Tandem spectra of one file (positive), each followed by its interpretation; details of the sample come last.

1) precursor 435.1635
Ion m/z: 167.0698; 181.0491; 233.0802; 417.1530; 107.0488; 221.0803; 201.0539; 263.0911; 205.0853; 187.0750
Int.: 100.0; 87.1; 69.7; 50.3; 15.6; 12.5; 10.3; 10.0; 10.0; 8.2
ann: C9H11O3+; C9H9O4+; C13H13O4+; C22H25O8+ (H2O lost); C7H7O+; C12H13O4+; C12H9O3+; C14H15O5+; C12H13O3+; C12H11O2+
-> Likely formula C22H26O9 ([M+H]+, ion C22H27O9+). Likely class: Furanoid lignans. Observed at 3.7 min.
Candidates for C22H26O9 [M+H]+, with the chance of each: Ciwujiatone, COc1cc(C(=O)C2COC(c3cc(OC)c(O)c(OC)c3)C2CO)cc(OC)c1O (45%) | COc1cc(C2OCC3C2COC3(O)c2cc(OC)c(O)c(OC)c2)cc(OC)c1O (in silico) (3%) | something else (52%)

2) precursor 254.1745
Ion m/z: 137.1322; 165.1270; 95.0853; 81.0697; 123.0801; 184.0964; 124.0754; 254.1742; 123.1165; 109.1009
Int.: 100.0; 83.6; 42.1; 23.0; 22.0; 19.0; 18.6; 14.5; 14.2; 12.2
ann: C10H17+; C11H17O+ (C3H7NO2 lost); C7H11+; C6H9+; C8H11O+; C9H14NO3+ (C5H10 lost); C7H10NO+; C14H24NO3+ precursor; C9H15+; C8H13+
-> Ion formula C14H24NO3+; adduct and structure open. Observed at 3.7 min.

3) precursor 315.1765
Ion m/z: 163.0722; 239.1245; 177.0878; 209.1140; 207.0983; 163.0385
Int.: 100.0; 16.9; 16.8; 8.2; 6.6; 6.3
ann: C6H7N6+; C9H15N6O2+ (C3H8O2 lost); -; C8H13N6O+; -; -
-> Ion formula C12H23N6O4+; adduct and structure open. Another ion of the same compound would help confirm this. Observed at 3.8 min.

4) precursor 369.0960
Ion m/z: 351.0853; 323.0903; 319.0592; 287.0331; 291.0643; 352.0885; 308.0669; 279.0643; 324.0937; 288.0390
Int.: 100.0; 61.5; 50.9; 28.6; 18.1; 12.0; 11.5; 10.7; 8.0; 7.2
ann: C20H15O6+ (H2O lost); C19H15O5+ (CH2O2 lost); C19H11O5+ (CH6O2 lost); -; C18H11O4+ (C2H6O3 lost); -; C18H12O5+•; C17H11O4+ (C3H6O3 lost); -; -
-> Likely formula C20H16O7 ([M+H]+, ion C20H17O7+). Observed at 3.8 min.

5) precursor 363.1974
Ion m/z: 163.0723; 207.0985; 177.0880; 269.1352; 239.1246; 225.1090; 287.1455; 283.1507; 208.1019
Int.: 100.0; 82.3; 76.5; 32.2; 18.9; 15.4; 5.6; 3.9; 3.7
ann: C6H7N6+; -; C7H9N6+; C10H17N6O3+ (C3H10O3 lost); -; -; C10H19N6O4+ (C3H8O2 lost); -; -
-> Likely formula C13H26N6O6 ([M+H]+, ion C13H27N6O6+). Likely class: Organonitrogen compounds. Observed at 3.8 min.
Candidates for C13H26N6O6 [M+H]+, with the chance of each: COCN(CO)c1nc(N(CO)COC)nc(N(COC)COC)n1 (46%) | COCN(COC)c1nc(N(CO)CO)nc(N(COC)COC)n1 (23%) | something else (31%)

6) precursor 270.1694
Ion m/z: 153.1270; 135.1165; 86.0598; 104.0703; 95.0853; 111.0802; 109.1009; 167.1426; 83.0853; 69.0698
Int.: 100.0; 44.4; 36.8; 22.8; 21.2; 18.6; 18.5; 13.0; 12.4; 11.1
ann: C10H17O+; C10H15+; C4H8NO+; C4H10NO2+; C7H11+; C7H11O+; C8H13+; C11H19O+; C6H11+; C5H9+
-> Ion formula C14H24NO4+; adduct and structure open. Observed at 3.7 min.

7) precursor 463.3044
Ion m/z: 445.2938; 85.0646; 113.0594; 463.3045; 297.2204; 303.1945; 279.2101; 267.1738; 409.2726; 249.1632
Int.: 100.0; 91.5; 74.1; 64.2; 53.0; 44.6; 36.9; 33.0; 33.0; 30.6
ann: C27H41O5+ (H2O lost); C5H9O+; C6H9O2+; C27H43O6+ precursor; C21H29O+; C19H27O3+; -; -; C27H37O3+ (3 H2O lost); C19H21+
-> Ion formula C27H43O6+; adduct and structure open. Observed at 3.8 min.

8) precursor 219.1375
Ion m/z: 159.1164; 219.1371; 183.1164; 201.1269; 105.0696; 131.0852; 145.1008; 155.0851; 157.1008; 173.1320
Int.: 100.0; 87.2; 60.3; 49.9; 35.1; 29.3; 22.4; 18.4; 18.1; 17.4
ann: C12H15+ (C2H4O2 lost); C14H19O2+ precursor; C14H15+ (2 H2O lost); C14H17O+ (H2O lost); C8H9+; C10H11+ (C4H8O2 lost); C11H13+ (C3H6O2 lost); C12H11+ (C2H8O2 lost); C12H13+ (C2H6O2 lost); C13H17+ (CH2O2 lost)
-> Ion formula C14H19O2+; adduct and structure open. Observed at 3.5 min.

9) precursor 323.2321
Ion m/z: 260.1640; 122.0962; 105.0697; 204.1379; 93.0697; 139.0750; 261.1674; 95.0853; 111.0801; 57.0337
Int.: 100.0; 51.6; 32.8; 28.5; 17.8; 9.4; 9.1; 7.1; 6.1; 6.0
ann: C16H22NO2+ (C2H9NO lost); C8H12N+; C8H9+; C13H18NO+; C7H9+; C8H11O2+; -; C7H11+; C7H11O+; C3H5O+
-> Likely formula C18H27NO3 ([M+NH4]+, ion C18H31N2O3+). Observed at 3.7 min.

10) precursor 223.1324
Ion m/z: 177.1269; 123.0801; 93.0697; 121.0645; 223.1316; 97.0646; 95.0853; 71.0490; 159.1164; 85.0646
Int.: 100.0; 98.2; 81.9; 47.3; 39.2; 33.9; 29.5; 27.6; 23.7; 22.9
ann: C12H17O+ (CH2O2 lost); C8H11O+; C7H9+; C8H9O+; C13H19O3+ precursor; C6H9O+; C7H11+; C4H7O+; C12H15+ (CH2O2 + H2O lost); C5H9O+
-> Ion formula C13H19O3+; adduct and structure open. Observed at 3.7 min.

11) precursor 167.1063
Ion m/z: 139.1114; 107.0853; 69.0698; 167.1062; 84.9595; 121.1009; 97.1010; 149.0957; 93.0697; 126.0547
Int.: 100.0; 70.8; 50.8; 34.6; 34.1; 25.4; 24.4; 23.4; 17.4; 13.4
ann: C9H15O+ (CO lost); C8H11+ (C2H4O2 lost); C5H9+ (C5H6O2 lost); C10H15O2+ precursor; -; -; C7H13+ (C3H2O2 lost); C10H13O+ (H2O lost); C7H9+ (C3H6O2 lost); -
-> Ion formula C10H15O2+; adduct and structure open. Observed at 3.8 min.

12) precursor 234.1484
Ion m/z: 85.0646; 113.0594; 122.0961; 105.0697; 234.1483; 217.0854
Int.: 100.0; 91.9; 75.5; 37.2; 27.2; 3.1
ann: C5H9O+; C6H9O2+; C8H12N+; C8H9+; C14H20NO2+ precursor; -
-> Ion formula C14H20NO2+; adduct and structure open. Observed at 3.8 min.

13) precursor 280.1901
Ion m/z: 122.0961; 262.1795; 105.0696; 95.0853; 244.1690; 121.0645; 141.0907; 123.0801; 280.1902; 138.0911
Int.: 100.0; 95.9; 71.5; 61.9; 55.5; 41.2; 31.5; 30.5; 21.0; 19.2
ann: C8H12N+; C16H24NO2+ (H2O lost); C8H9+; C7H11+; C16H22NO+ (2 H2O lost); C8H9O+; C8H13O2+; C8H11O+; C16H26NO3+ precursor; C8H12NO+
-> Likely formula C16H25NO3 ([M+H]+, ion C16H26NO3+). Observed at 3.6 min.

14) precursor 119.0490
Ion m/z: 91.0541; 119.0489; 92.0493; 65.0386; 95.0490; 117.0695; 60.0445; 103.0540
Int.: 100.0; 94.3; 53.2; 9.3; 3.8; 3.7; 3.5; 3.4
ann: C7H7+ (CO lost); C8H7O+ precursor; -; C5H5+ (C3H2O lost); -; -; -; -
-> Ion formula C8H7O+; adduct and structure open. Possibly formed in the source. Observed at 3.9 min.

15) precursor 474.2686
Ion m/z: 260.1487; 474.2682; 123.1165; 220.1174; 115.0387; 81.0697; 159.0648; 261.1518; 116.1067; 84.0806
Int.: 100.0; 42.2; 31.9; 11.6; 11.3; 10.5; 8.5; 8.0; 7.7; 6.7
ann: C12H22NO5+; C23H40NO9+ precursor; C9H15+; C9H18NO5+; C5H7O3+; C6H9+; C7H11O4+; -; C6H14NO+; C5H10N+
-> Likely formula C23H39NO9 ([M+H]+, ion C23H40NO9+). Likely class: Carboxylic acids and derivatives. Observed at 3.7 min.
Candidates for C23H39NO9 [M+H]+, with the chance of each: COC(=O)CCC(=O)OCCOCCN1C(C)(C)CC(OC(=O)CCC(=O)OC)CC1(C)C (in silico) (22%) | something else (78%)

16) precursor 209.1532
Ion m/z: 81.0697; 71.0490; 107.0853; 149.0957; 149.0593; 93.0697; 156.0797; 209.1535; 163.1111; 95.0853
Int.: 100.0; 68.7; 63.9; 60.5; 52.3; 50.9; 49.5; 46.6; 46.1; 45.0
ann: C6H9+; C4H7O+; C8H11+; C10H13O+ (C3H8O lost); -; C7H9+; -; C13H21O2+ precursor; C11H15O+ (C2H6O lost); C7H11+
-> Ion formula C13H21O2+; adduct and structure open. Observed at 3.6 min.
Candidates for C13H20O2 [M+H]+, with the chance of each: CC(=O)C=CC12OC1(C)CCCC2(C)C (33%) | 2,6-dimethoxy-1-methyl-1,2,3,4,5,8-hexahydronaphthalene, COC1=CCC2=C(CCC(OC)C2C)C1 (14%) | CC1CC=C2C(C)(C)CC(=O)CC2(C)O1 (10%) | something else (43%)

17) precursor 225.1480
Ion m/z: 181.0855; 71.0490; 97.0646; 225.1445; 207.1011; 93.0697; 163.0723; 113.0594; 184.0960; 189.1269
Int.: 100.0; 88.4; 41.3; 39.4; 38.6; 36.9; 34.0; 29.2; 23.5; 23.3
ann: C10H13O3+ (C3H8 lost); C4H7O+; C6H9O+; -; -; C7H9+; -; C6H9O2+; -; C13H17O+ (2 H2O lost)
-> Ion formula C13H21O3+; adduct and structure open. Observed at 3.7 min.

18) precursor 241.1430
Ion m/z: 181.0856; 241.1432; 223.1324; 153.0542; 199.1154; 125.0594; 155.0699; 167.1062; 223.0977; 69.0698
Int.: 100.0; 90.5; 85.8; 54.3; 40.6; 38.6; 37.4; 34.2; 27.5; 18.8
ann: C10H13O3+ (C3H8O lost); C13H21O4+ precursor; C13H19O3+ (H2O lost); C8H9O3+ (C5H12O lost); -; C7H9O2+; C8H11O3+ (C5H10O lost); C10H15O2+ (C3H6O2 lost); -; C5H9+
-> Likely formula C13H20O4 ([M+H]+, ion C13H21O4+). Observed at 3.7 min.

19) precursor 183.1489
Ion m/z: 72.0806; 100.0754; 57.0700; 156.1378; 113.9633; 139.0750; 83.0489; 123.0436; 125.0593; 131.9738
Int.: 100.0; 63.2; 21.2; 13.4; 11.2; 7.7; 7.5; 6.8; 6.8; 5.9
ann: C4H10N+; C5H10NO+ (C5H9N lost); C4H9+; C9H18NO+ (HCN lost); -; -; C5H7O+; -; -; -
-> Ion formula C10H19N2O+; adduct and structure open. Observed at 3.7 min.

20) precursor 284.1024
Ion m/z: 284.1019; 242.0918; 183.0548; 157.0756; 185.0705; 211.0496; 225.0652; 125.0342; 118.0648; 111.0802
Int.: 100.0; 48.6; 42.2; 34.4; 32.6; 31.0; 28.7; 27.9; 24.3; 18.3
ann: C15H14N3O3+ precursor; C13H12N3O2+ (C2H2O lost); C11H7N2O+; C10H9N2+; C11H9N2O+ (C4H5NO2 lost); C12H7N2O2+ (C3H7NO lost); C13H9N2O2+ (C2H5NO lost); C5H5N2O2+; C8H8N+; -
-> Ion formula C15H14N3O3+; adduct and structure open. Observed at 3.7 min.

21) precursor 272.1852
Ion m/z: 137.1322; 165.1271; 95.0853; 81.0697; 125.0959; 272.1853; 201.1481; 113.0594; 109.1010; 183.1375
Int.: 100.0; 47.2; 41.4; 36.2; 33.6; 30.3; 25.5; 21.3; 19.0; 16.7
ann: C10H17+; C11H17O+; C7H11+; C6H9+; C8H13O+; C14H26NO4+ precursor; C11H21O3+ (C3H5NO lost); C6H9O2+; C8H13+; C11H19O2+ (C3H7NO2 lost)
-> Ion formula C14H26NO4+; adduct and structure open. Observed at 3.9 min.

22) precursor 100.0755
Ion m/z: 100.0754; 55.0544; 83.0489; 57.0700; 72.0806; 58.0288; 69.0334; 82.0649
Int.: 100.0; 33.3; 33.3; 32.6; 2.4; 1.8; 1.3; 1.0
ann: C5H10NO+ precursor; C4H7+ (CH3NO lost); C5H7O+ (NH3 lost); C4H9+ (HNCO lost); C4H10N+ (CO lost); C2H4NO+ (C3H6 lost); -; -
-> Ion formula C5H10NO+; adduct and structure open. Observed at 3.5 min.

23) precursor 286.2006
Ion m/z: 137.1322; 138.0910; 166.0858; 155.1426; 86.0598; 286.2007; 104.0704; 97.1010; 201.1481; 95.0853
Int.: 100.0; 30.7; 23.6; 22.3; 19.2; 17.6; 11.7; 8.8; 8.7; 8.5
ann: C10H17+; C8H12NO+; -; C10H19O+; C4H8NO+; C15H28NO4+ precursor; C4H10NO2+; C7H13+; C11H21O3+ (C4H7NO lost); C7H11+
-> Ion formula C15H28NO4+; adduct and structure open. Observed at 3.7 min.

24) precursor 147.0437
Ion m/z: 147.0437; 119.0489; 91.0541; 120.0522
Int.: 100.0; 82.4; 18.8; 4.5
ann: C9H7O2+ precursor; C8H7O+ (CO lost); C7H7+ (C2O2 lost); -
-> Ion formula C9H7O2+; adduct and structure open. Observed at 3.8 min.

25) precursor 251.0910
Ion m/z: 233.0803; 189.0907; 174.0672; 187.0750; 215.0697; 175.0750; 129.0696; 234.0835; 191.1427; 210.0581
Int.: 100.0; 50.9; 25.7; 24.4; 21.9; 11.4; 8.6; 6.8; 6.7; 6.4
ann: C13H13O4+ (H2O lost); C12H13O2+ (CH2O3 lost); C11H10O2+•; C12H11O2+ (CH2O2 + H2O lost); C13H11O3+ (2 H2O lost); C11H11O2+ (C2H4O3 lost); C10H9+; -; -; -
-> Likely formula C13H14O5 ([M+H]+, ion C13H15O5+). Observed at 3.9 min.

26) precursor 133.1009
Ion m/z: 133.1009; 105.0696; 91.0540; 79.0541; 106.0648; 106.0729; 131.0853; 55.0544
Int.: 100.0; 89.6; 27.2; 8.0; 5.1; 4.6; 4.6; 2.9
ann: C10H13+ precursor; C8H9+ (C2H4 lost); C7H7+ (C3H6 lost); C6H7+ (C4H6 lost); -; -; -; -
-> Ion formula C10H13+; adduct and structure open. Observed at 3.6 min.

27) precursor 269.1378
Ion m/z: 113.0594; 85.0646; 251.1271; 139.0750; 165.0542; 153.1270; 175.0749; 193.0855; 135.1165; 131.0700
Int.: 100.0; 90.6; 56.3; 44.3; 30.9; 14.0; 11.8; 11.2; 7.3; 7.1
ann: C6H9O2+; C5H9O+; C14H19O4+ (H2O lost); C8H11O2+; C9H9O3+; C10H17O+; C11H11O2+ (C3H10O3 lost); C11H13O3+ (C3H8O2 lost); C10H15+; C6H11O3+
-> Ion formula C14H21O5+; adduct and structure open. Likely class: Organooxygen compounds. Observed at 3.7 min.

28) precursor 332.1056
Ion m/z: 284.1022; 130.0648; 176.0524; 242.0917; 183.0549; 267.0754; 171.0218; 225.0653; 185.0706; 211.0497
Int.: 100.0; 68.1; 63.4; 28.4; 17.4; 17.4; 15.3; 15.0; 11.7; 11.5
ann: C15H14N3O3+ (CH4S lost); C9H8N+; C10H10NS+; C13H12N3O2+ (C3H6OS lost); C11H7N2O+; C15H11N2O3+ (CH7NS lost); -; C13H9N2O2+; C11H9N2O+; C12H7N2O2+
-> Likely formula C16H17N3O3S ([M+H]+, ion C16H18N3O3S+). Likely class: Indoles and derivatives. Observed at 3.6 min.
Candidates for C16H17N3O3S [M+H]+, with the chance of each: CSC1(Cc2c[nH]c3ccccc23)NC(=O)C(C(C)=O)NC1=O (in silico) (11%) | CSC1(CO)C(=O)NC(=Cc2c[nH]c3ccccc23)C(=O)N1C (5%) | something else (84%)

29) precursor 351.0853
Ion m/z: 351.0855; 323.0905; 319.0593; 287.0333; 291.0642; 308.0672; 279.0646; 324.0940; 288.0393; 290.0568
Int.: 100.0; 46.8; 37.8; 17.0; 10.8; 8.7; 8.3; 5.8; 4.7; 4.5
ann: C20H15O6+ precursor; C19H15O5+ (CO lost); C19H11O5+ (CH4O lost); -; C18H11O4+ (C2H4O2 lost); C18H12O5+•; C17H11O4+ (C3H4O2 lost); -; -; -
-> Ion formula C20H15O6+; adduct and structure open. Observed at 3.9 min.

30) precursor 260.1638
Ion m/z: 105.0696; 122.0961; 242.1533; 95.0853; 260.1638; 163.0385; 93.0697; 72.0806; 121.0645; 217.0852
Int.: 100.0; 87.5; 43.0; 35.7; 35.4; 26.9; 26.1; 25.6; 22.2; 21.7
ann: C8H9+; C8H12N+; C16H20NO+ (H2O lost); C7H11+; C16H22NO2+ precursor; -; C7H9+; C4H10N+; C8H9O+; -
-> Likely formula C16H21NO2 ([M+H]+, ion C16H22NO2+). Observed at 3.6 min.

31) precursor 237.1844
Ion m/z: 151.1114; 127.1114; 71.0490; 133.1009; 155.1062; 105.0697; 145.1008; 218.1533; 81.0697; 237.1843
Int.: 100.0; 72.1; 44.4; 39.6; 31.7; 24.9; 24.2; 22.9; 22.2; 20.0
ann: C10H15O+ (C5H10O lost); C8H15O+; C4H7O+; C10H13+; C9H15O2+ (C6H10 lost); C8H9+; -; -; C6H9+; C15H25O2+ precursor
-> Ion formula C15H25O2+; adduct and structure open. Observed at 3.8 min.

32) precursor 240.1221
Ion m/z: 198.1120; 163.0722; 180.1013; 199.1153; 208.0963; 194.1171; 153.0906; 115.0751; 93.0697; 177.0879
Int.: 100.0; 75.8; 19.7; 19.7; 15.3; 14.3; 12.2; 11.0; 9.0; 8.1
ann: C10H16NO3+ (C2H2O lost); -; C10H14NO2+ (C2H4O2 lost); -; C11H14NO3+ (CH4O lost); C11H16NO2+ (CH2O2 lost); C9H13O2+ (C3H5NO2 lost); C6H11O2+; C7H9+; -
-> Likely formula C12H17NO4 ([M+H]+, ion C12H18NO4+). Observed at 3.8 min.

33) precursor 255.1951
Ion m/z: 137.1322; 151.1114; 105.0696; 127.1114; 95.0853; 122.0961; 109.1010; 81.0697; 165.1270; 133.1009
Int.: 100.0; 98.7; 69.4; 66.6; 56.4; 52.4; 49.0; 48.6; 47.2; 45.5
ann: C10H17+; C10H15O+; C8H9+; C8H15O+; C7H11+; -; C8H13+; C6H9+; C11H17O+ (C4H10O2 lost); C10H13+
-> Ion formula C15H27O3+; adduct and structure open. Observed at 3.7 min.

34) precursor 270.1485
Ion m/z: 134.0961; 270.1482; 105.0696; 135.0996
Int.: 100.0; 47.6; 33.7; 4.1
ann: C9H12N+; C17H20NO2+ precursor; C8H9+; -
-> Likely formula C17H19NO2 ([M+H]+, ion C17H20NO2+). Observed at 3.6 min.
Candidates for C17H19NO2 [M+H]+, with the chance of each: 4-[2-(3-phenylprop-2-enylamino)ethyl]benzene-1,2-diol, Oc1ccc(CCNCC=Cc2ccccc2)cc1O (26%) | 3-phenyl-2-(2-phenylethylamino)propanoic acid, O=C(O)C(Cc1ccccc1)NCCc1ccccc1 (8%) | 2-phenyl-3-(2-phenylethylamino)propanoic acid, O=C(O)C(CNCCc1ccccc1)c1ccccc1 (7%) | something else (59%)

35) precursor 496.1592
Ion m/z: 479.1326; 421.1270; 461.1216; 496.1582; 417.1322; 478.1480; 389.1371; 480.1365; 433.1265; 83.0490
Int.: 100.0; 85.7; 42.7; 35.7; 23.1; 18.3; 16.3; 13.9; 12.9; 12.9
ann: C26H23O9+ (NH3 lost); C24H21O7+ (C2H5NO2 lost); C26H21O8+ (H2O + NH3 lost); C26H26NO9+ precursor; C25H21O6+ (CH5NO3 lost); C26H24NO8+ (H2O lost); C24H21O5+; -; C25H21O7+ (CH5NO2 lost); C5H7O+
-> Ion formula C26H26NO9+; adduct and structure open. Observed at 3.6 min.

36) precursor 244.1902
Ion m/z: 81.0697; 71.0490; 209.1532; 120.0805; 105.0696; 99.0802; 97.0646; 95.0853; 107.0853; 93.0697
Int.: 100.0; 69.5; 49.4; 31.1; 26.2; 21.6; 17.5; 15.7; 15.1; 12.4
ann: C6H9+; C4H7O+; C13H21O2+ (H2O + NH3 lost); -; C8H9+; C6H11O+; C6H9O+; C7H11+; C8H11+; C7H9+
-> Ion formula C13H26NO3+; adduct and structure open. Observed at 3.7 min.

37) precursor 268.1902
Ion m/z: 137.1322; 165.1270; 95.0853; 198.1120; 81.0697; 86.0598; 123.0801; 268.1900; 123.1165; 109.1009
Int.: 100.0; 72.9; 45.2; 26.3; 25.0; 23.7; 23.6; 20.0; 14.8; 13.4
ann: C10H17+; C11H17O+; C7H11+; C10H16NO3+ (C5H10 lost); C6H9+; C4H8NO+; C8H11O+; C15H26NO3+ precursor; C9H15+; C8H13+
-> Ion formula C15H26NO3+; adduct and structure open. Observed at 3.8 min.

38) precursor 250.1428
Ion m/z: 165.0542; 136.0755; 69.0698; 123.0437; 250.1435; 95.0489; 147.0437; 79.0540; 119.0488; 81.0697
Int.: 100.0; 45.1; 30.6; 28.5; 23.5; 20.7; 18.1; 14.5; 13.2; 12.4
ann: C9H9O3+ (C5H11N lost); C8H10NO+; C5H9+; C7H7O2+; C14H20NO3+ precursor; C6H7O+; C9H7O2+; C6H7+; C8H7O+; C6H9+
-> Ion formula C14H20NO3+; adduct and structure open. Likely class: Carboxylic acids and derivatives. Observed at 3.6 min.

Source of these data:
Source: Alternaria
Acquired on: Q Exactive
Material: fungal culture extract
Extract: ethyl acetate
Method: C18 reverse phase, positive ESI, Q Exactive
Time: 3 weeks
Study: Chemical and Genetic Fungal Diversity
Repository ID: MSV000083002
